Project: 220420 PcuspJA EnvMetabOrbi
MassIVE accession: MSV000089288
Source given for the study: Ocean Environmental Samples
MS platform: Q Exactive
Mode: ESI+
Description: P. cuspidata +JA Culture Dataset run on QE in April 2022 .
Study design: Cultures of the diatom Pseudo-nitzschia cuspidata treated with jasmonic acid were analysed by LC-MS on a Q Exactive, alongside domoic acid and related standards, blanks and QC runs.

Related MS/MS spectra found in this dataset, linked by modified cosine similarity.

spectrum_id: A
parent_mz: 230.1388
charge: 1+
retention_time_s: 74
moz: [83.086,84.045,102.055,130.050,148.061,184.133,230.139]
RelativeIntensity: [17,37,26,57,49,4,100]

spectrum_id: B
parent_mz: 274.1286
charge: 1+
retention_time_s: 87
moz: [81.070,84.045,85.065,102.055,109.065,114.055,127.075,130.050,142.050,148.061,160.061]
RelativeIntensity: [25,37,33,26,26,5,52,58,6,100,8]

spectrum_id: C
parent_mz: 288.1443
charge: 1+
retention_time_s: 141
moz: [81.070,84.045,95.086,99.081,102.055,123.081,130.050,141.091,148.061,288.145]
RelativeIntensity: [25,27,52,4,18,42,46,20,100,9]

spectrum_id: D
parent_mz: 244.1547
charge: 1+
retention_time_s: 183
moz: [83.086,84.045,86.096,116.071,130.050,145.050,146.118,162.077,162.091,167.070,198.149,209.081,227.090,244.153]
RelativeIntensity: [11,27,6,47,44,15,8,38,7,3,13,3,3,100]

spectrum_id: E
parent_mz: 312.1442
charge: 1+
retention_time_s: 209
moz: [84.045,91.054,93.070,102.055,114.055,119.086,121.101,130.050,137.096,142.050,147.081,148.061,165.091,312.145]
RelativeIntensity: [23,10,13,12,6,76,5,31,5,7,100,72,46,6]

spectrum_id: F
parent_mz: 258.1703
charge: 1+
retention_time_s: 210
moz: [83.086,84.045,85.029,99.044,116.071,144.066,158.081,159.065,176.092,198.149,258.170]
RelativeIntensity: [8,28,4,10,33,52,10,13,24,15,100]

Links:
D = A +CH2 (14.016)
B = A +CO2 (43.990)
F = D +CH2 (14.016)
C = B +CH2 (14.016)
E = B +C3H2 (38.016)

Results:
A: Assigned ions: 148.061 C5H10NO4+, 130.050 C5H8NO3+, 84.045 C4H6NO+. [M+H]+ of C11H19NO4; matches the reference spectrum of O=C(O)CCC(NC1CCCCC1)C(=O)O.
D: Ion formula C12H22NO4+; adduct and structure open. Class: Carboxylic acids and derivatives.
B: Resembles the [M+H]+ spectrum of Glu-C7:0 (CCCCCCC(=O)NC(CCC(=O)O)C(=O)O, m/z 260.1492); the precursor differs by +O -H2. So [M+H]+ of C12H19NO6. The scaffold is a hypothesis.
F: Ion formula C13H24NO4+; adduct and structure open. Class: Carboxylic acids and derivatives.
C: Ion formula C13H22NO6+; adduct and structure open. Class: Carboxylic acids and derivatives.
E: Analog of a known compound (CC(=CCNC(CCC(=O)O)C(=O)O)CCC=C(C)C(=O)O); mass difference -2.0157, -H2. So [M+H]+ of C15H21NO6. The link is tentative.
